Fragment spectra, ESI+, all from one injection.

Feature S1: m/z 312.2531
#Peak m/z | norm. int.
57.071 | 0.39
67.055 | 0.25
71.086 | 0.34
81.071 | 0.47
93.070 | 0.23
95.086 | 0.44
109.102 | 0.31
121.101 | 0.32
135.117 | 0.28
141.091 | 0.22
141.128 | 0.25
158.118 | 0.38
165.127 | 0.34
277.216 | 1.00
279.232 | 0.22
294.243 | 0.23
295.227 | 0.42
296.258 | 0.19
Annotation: Ion formula C18H34NO3+; adduct and structure open. Observed at 4.7 min.
Peak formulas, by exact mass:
  57.071 C4H9+
  67.055 C5H7+
  71.086 C5H11+
  81.071 C6H9+
  93.070 C7H9+
  95.086 C7H11+
  109.102 C8H13+
  121.101 C9H13+
  135.117 C10H15+
  141.091 C8H13O2+
  141.128 C9H17O+
  158.118 C8H16NO2+
  165.127 C11H17O+
  277.216 C18H29O2+
  294.243 C18H32NO2+
  295.227 C18H31O3+

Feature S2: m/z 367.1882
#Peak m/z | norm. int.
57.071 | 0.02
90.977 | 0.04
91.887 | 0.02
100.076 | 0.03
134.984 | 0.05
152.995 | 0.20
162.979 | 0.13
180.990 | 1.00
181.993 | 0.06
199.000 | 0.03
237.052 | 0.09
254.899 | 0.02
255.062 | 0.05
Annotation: Ion C16H32O7P+, likely [M+H]+ of C16H31O7P; structure open. Class: Organic phosphonic acids and derivatives. Observed at 4.8 min.
Peak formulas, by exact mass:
  134.984 C3H4O4P+
  152.995 C3H6O5P+
  162.979 C4H4O5P+
  180.990 C4H6O6P+
  237.052 C8H14O6P+
Candidates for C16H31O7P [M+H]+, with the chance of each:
  CCCCOC(=O)CC(C(=O)O)P(=O)(OCCCC)OCCCC (in silico), p=0.07
  CCCCOC(=O)CC(C(=O)OCCCC)P(=O)(OCC)OCC (in silico), p=0.05
  none of these, p=0.88

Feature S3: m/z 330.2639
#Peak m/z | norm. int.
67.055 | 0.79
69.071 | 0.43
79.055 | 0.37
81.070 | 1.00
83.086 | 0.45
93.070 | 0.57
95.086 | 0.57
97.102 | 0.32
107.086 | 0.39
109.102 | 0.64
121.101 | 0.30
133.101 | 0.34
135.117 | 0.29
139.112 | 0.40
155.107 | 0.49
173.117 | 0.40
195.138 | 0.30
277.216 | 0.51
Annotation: Ion C18H36NO4+, likely [M+NH4]+ of C18H32O4; structure open. Observed at 4.8 min.
Peak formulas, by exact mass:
  67.055 C5H7+
  69.071 C5H9+
  79.055 C6H7+
  81.070 C6H9+
  83.086 C6H11+
  93.070 C7H9+
  95.086 C7H11+
  97.102 C7H13+
  107.086 C8H11+
  109.102 C8H13+
  121.101 C9H13+
  133.101 C10H13+
  135.117 C10H15+
  139.112 C9H15O+
  155.107 C9H15O2+
  173.117 C9H17O3+
  277.216 C18H29O2+

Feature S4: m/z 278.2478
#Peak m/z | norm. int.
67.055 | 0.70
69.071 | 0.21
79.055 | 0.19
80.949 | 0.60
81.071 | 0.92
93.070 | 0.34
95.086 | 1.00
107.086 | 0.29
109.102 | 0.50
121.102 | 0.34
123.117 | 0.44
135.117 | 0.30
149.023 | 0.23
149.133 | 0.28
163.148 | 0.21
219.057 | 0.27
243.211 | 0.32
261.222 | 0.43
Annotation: Ion formula C18H32NO+; adduct and structure open. Observed at 4.9 min.
Peak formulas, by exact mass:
  67.055 C5H7+
  69.071 C5H9+
  79.055 C6H7+
  81.071 C6H9+
  93.070 C7H9+
  95.086 C7H11+
  107.086 C8H11+
  109.102 C8H13+
  121.102 C9H13+
  123.117 C9H15+
  135.117 C10H15+
  149.133 C11H17+
  163.148 C12H19+
  243.211 C18H27+
  261.222 C18H29O+

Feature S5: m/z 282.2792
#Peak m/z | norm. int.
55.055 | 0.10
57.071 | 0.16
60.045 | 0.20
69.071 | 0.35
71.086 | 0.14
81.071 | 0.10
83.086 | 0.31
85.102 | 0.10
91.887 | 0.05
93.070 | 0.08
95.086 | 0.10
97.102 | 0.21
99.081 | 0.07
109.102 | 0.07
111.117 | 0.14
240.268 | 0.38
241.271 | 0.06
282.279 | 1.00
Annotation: Ion formula C18H36NO+; adduct and structure open. Observed at 5.0 min.
Peak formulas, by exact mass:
  55.055 C4H7+
  57.071 C4H9+
  60.045 C2H6NO+
  69.071 C5H9+
  71.086 C5H11+
  81.071 C6H9+
  83.086 C6H11+
  85.102 C6H13+
  93.070 C7H9+
  95.086 C7H11+
  97.102 C7H13+
  99.081 C6H11O+
  109.102 C8H13+
  111.117 C8H15+
  240.268 C16H34N+
  282.279 C18H36NO+ precursor
Candidates, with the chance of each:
  N-[(E)-hexadec-2-enyl]acetamide, CCCCCCCCCCCCCC=CCNC(C)=O as [M+H]+, p=0.26
  N-[(2S,3R)-3-hydroxyhexadecan-2-yl]acetamide, CCCCCCCCCCCCCC(O)C(C)NC(C)=O as [M+H-H2O]+, p=0.08
  none of these, p=0.66

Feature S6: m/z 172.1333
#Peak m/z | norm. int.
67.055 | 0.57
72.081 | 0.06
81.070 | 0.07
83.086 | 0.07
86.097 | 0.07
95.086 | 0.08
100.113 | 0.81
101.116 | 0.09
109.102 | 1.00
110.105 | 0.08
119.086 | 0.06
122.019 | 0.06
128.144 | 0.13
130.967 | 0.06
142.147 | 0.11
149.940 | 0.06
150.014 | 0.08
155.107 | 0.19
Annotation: Ion formula C9H18NO2+; adduct and structure open. Observed at 5.0 min.
Peak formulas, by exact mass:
  67.055 C5H7+
  81.070 C6H9+
  83.086 C6H11+
  95.086 C7H11+
  109.102 C8H13+
  119.086 C9H11+
  155.107 C9H15O2+

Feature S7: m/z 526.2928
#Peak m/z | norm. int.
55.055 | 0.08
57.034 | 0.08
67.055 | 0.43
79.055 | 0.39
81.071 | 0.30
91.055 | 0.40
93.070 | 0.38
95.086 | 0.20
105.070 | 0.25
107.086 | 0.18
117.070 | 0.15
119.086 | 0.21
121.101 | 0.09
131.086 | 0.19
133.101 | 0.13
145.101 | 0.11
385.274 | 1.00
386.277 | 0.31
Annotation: [M+H]+ of LPE 22:6, C27H44NO7P (rule-based lipid annotation). Observed at 5.0 min.
Peak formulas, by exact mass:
  55.055 C4H7+
  57.034 C3H5O+
  67.055 C5H7+
  79.055 C6H7+
  81.071 C6H9+
  91.055 C7H7+
  93.070 C7H9+
  95.086 C7H11+
  105.070 C8H9+
  107.086 C8H11+
  117.070 C9H9+
  119.086 C9H11+
  121.101 C9H13+
  131.086 C10H11+
  133.101 C10H13+
  145.101 C11H13+
  385.274 C25H37O3+

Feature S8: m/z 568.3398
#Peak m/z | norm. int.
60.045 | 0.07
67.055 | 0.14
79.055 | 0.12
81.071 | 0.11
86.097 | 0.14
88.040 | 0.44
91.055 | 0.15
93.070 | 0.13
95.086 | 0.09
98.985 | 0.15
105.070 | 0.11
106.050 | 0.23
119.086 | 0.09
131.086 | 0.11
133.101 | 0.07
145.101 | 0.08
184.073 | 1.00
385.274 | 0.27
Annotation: [M+H]+ of LPC 22:6, C30H50NO7P (rule-based lipid annotation). Observed at 5.1 min.
Peak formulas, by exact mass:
  60.045 C2H6NO+
  67.055 C5H7+
  79.055 C6H7+
  81.071 C6H9+
  86.097 C5H12N+
  88.040 C3H6NO2+
  91.055 C7H7+
  93.070 C7H9+
  95.086 C7H11+
  98.985 H4O4P+
  105.070 C8H9+
  106.050 C3H8NO3+
  119.086 C9H11+
  131.086 C10H11+
  133.101 C10H13+
  145.101 C11H13+
  184.073 C5H15NO4P+
  385.274 C25H37O3+

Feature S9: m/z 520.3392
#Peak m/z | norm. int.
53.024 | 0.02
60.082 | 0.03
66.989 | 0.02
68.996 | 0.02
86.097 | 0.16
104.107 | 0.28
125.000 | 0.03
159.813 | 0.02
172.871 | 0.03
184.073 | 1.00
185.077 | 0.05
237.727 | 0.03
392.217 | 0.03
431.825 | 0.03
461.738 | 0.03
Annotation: [M+H]+ of LPC 18:2, C26H50NO7P (rule-based lipid annotation). Observed at 5.1 min.
Peak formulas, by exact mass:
  86.097 C5H12N+
  104.107 C5H14NO+
  184.073 C5H15NO4P+

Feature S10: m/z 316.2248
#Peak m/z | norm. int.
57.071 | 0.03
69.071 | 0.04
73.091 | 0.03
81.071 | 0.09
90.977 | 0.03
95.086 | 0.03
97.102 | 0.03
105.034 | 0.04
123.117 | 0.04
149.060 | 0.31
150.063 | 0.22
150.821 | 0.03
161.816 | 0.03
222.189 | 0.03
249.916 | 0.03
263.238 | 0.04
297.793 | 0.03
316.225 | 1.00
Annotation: Ion formula C18H31NNaO2+; adduct and structure open. This ion alone may not settle the call. Observed at 5.1 min.
Peak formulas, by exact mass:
  57.071 C4H9+
  69.071 C5H9+
  81.071 C6H9+
  95.086 C7H11+
  97.102 C7H13+
  105.034 C7H5O+
  123.117 C9H15+
  149.060 C9H9O2+
  263.238 C18H31O+
  316.225 C18H31NNaO2+ precursor

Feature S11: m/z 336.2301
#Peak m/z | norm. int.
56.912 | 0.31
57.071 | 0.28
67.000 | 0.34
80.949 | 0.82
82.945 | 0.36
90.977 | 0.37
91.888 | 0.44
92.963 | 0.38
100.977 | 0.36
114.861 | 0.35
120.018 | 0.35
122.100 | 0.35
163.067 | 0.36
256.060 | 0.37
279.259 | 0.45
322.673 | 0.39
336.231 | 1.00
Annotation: No annotation. Observed at 5.2 min.

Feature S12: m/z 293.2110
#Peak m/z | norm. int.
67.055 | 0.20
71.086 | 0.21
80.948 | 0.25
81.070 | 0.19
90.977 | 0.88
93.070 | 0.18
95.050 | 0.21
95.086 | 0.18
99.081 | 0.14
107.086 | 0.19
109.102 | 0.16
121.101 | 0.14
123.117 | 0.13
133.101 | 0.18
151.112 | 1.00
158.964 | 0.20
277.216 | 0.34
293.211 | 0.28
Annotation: Ion formula C18H29O3+; adduct and structure open. Observed at 5.2 min.
Peak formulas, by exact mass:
  67.055 C5H7+
  71.086 C5H11+
  81.070 C6H9+
  93.070 C7H9+
  95.050 C6H7O+
  95.086 C7H11+
  99.081 C6H11O+
  107.086 C8H11+
  109.102 C8H13+
  121.101 C9H13+
  123.117 C9H15+
  133.101 C10H13+
  151.112 C10H15O+
  293.211 C18H29O3+ precursor

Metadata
Organism or sample type: Homo sapiens
MS platform: Q Exactive
Study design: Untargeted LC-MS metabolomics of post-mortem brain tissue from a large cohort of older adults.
Sample metadata: material: brain tissue
Study: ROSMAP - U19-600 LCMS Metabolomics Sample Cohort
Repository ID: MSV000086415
